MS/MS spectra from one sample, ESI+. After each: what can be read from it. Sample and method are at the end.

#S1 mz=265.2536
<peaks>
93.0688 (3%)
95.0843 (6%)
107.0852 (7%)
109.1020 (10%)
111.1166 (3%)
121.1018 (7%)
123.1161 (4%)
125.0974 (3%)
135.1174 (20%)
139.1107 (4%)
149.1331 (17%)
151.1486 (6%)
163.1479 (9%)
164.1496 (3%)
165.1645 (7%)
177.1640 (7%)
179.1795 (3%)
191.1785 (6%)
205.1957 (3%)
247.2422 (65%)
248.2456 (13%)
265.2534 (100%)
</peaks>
Ion formula C18H33O+; adduct and structure open. (p = 1.00). Retention time: 485 s.
Peak formulas, by exact mass: 93.0688 C7H9+ | 95.0843 C7H11+ | 107.0852 C8H11+ | 109.1020 C8H13+ | 111.1166 C8H15+ | 121.1018 C9H13+ | 123.1161 C9H15+ | 135.1174 C10H15+ | 139.1107 C9H15O+ | 149.1331 C11H17+ | 151.1486 C11H19+ | 163.1479 C12H19+ | 165.1645 C12H21+ | 177.1640 C13H21+ (loss of C5H12O) | 179.1795 C13H23+ (loss of C5H10O) | 191.1785 C14H23+ (loss of C4H10O) | 205.1957 C15H25+ (loss of C3H8O) | 247.2422 C18H31+ (loss of H2O) | 265.2534 C18H33O+ precursor

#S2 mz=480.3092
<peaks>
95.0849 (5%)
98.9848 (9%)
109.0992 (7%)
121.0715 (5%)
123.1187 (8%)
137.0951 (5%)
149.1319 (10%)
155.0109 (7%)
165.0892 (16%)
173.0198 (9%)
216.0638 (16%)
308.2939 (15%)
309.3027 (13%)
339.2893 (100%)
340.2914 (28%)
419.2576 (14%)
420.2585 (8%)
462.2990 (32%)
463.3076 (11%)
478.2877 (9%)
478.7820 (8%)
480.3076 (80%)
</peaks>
LPE 18:1, C23H46NO7P, [M+H]+; lysophosphatidylethanolamine by its class-specific fragments. Retention time: 426 s.
Peak formulas, by exact mass: 95.0849 C7H11+ | 98.9848 H4O4P+ | 137.0951 C9H13O+ | 149.1319 C11H17+ | 155.0109 C3H8O5P+ | 173.0198 C3H10O6P+ | 216.0638 C5H15NO6P+ | 308.2939 C20H38NO+ | 339.2893 C21H39O3+ | 419.2576 C21H40O6P+ (loss of C2H7NO) | 462.2990 C23H45NO6P+ (loss of H2O) | 480.3076 C23H47NO7P+ precursor

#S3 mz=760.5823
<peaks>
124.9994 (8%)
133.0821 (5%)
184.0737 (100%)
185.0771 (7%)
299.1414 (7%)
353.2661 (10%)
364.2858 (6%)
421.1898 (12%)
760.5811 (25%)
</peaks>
[M+H]+ of PC 34:1, C42H82NO8P (rule-based lipid annotation). Retention time: 469 s.
Peak formulas, by exact mass: 124.9994 C2H6O4P+ | 184.0737 C5H15NO4P+ | 353.2661 C21H37O4+ | 364.2858 C22H38NO3+ | 760.5811 C42H83NO8P+ precursor

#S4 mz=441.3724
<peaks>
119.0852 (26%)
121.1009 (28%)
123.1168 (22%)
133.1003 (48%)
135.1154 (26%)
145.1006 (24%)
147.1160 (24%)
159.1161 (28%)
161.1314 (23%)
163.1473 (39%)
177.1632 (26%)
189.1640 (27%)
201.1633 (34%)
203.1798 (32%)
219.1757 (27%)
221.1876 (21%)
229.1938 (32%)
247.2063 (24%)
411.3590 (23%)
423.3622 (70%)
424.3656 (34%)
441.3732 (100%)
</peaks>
Formula C30H48O2, ion [M+H]+. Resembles Soyaspongenol C (CC1(C)C=CC2(C)CCC3(C)C(=CCC4C5(C)CCC(O)C(C)(CO)C5CCC43C)C2C1) but not peak for peak; possibly an isomer. (Lipids and lipid-like molecules > Prenol lipids). Retention time: 492 s.
Peak formulas, by exact mass: 119.0852 C9H11+ | 121.1009 C9H13+ | 123.1168 C9H15+ | 133.1003 C10H13+ | 145.1006 C11H13+ | 147.1160 C11H15+ | 159.1161 C12H15+ | 161.1314 C12H17+ | 163.1473 C12H19+ | 177.1632 C13H21+ | 189.1640 C14H21+ | 201.1633 C15H21+ | 203.1798 C15H23+ | 219.1757 C15H23O+ | 229.1938 C17H25+ | 247.2063 C17H27O+ | 423.3622 C30H47O+ (loss of H2O) | 441.3732 C30H49O2+ precursor

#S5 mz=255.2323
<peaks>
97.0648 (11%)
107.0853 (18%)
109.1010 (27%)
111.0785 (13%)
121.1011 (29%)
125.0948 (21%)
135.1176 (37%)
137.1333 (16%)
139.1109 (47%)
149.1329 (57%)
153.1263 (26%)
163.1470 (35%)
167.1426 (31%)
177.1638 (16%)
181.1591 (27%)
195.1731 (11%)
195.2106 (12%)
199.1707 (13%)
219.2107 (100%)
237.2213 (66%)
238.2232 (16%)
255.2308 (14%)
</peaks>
Ion formula C16H31O2+; adduct and structure open. (p = 1.00). Retention time: 414 s.
Peak formulas, by exact mass: 97.0648 C6H9O+ | 107.0853 C8H11+ | 109.1010 C8H13+ | 121.1011 C9H13+ | 135.1176 C10H15+ | 137.1333 C10H17+ | 139.1109 C9H15O+ | 153.1263 C10H17O+ | 167.1426 C11H19O+ (loss of C5H12O) | 177.1638 C13H21+ (loss of C3H10O2) | 181.1591 C12H21O+ (loss of C4H10O) | 195.1731 C13H23O+ (loss of C3H8O) | 195.2106 C14H27+ (loss of C2H4O2) | 199.1707 C12H23O2+ (loss of C4H8) | 219.2107 C16H27+ (loss of 2 H2O) | 237.2213 C16H29O+ (loss of H2O) | 255.2308 C16H31O2+ precursor

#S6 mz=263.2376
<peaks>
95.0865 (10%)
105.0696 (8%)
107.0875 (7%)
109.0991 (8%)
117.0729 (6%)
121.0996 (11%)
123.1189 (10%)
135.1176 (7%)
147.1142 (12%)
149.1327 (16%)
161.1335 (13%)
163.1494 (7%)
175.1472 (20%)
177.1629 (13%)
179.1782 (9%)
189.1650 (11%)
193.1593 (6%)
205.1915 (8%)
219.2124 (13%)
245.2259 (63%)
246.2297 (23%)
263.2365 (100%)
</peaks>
Ion formula C18H31O+; adduct and structure open. Class: Fatty Acyls. (p = 1.00). Retention time: 447 s.
Peak formulas, by exact mass: 95.0865 C7H11+ | 105.0696 C8H9+ | 135.1176 C10H15+ | 149.1327 C11H17+ | 161.1335 C12H17+ | 175.1472 C13H19+ (loss of C5H12O) | 177.1629 C13H21+ (loss of C5H10O) | 179.1782 C13H23+ (loss of C5H8O) | 189.1650 C14H21+ (loss of C4H10O) | 193.1593 C13H21O+ (loss of C5H10) | 245.2259 C18H29+ (loss of H2O) | 263.2365 C18H31O+ precursor

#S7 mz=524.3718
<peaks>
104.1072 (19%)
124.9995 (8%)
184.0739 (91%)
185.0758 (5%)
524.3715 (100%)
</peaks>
lysophosphatidylcholine; LPC 18:0; C26H54NO7P; [M+H]+. Retention time: 478 s.
Peak formulas, by exact mass: 104.1072 C5H14NO+ | 124.9995 C2H6O4P+ | 184.0739 C5H15NO4P+ | 524.3715 C26H55NO7P+ precursor

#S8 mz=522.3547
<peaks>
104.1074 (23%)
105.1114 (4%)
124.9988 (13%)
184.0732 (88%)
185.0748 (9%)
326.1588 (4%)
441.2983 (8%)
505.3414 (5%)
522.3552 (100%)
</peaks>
lysophosphatidylcholine; LPC 18:1; C26H52NO7P; [M+H]+. Double-bond position and branching are not determined. Retention time: 432 s.
Peak formulas, by exact mass: 104.1074 C5H14NO+ | 124.9988 C2H6O4P+ | 184.0732 C5H15NO4P+ | 441.2983 C21H46O7P+ (loss of C5H7N) | 522.3552 C26H53NO7P+ precursor

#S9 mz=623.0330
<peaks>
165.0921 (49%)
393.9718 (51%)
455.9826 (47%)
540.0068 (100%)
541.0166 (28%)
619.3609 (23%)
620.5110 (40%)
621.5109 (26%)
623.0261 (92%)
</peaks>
No confident match or formula. Retention time: 435 s.

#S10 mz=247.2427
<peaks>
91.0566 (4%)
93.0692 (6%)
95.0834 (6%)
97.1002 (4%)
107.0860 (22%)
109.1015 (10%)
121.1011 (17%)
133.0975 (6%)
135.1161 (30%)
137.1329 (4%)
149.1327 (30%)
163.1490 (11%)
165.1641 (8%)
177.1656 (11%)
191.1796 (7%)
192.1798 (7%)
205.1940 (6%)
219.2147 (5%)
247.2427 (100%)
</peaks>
Ion formula C18H31+; adduct and structure open. (p = 1.00). Retention time: 486 s.
Peak formulas, by exact mass: 93.0692 C7H9+ | 97.1002 C7H13+ | 107.0860 C8H11+ | 109.1015 C8H13+ | 121.1011 C9H13+ | 135.1161 C10H15+ | 137.1329 C10H17+ | 149.1327 C11H17+ (loss of C7H14) | 163.1490 C12H19+ (loss of C6H12) | 165.1641 C12H21+ (loss of C6H10) | 191.1796 C14H23+ (loss of C4H8) | 205.1940 C15H25+ (loss of C3H6) | 247.2427 C18H31+ precursor

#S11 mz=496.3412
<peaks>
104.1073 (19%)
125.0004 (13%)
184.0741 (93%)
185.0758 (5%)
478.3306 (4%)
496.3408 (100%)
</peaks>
Fragments are those of a lysophosphatidylcholine. Mass fits LPC 16:0, C24H50NO7P, as [M+H]+. The spectrum gives chain length, not branching or attachment site. Retention time: 416 s.
Peak formulas, by exact mass: 104.1073 C5H14NO+ | 125.0004 C2H6O4P+ | 184.0741 C5H15NO4P+ | 478.3306 C24H49NO6P+ (loss of H2O) | 496.3408 C24H51NO7P+ precursor

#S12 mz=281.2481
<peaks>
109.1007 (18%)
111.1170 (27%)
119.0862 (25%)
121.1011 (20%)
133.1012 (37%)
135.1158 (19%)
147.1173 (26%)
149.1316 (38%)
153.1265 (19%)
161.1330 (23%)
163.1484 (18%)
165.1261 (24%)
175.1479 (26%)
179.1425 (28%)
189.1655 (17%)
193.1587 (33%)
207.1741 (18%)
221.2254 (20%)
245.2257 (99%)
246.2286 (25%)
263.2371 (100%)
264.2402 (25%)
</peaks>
Ion formula C18H33O2+; adduct and structure open. Class: Fatty Acyls. (p = 1.00). Retention time: 447 s.
Peak formulas, by exact mass: 109.1007 C8H13+ | 111.1170 C8H15+ | 119.0862 C9H11+ | 121.1011 C9H13+ | 133.1012 C10H13+ | 135.1158 C10H15+ | 147.1173 C11H15+ | 149.1316 C11H17+ | 153.1265 C10H17O+ | 163.1484 C12H19+ | 165.1261 C11H17O+ | 179.1425 C12H19O+ | 193.1587 C13H21O+ (loss of C5H12O) | 207.1741 C14H23O+ (loss of C4H10O) | 221.2254 C16H29+ (loss of C2H4O2) | 245.2257 C18H29+ (loss of 2 H2O) | 263.2371 C18H31O+ (loss of H2O)

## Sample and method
Organism or sample type: Homo sapiens
Instrument: maXis
Study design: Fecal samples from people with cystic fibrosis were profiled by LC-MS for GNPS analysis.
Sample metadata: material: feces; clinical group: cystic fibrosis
Study: CF Fecal study
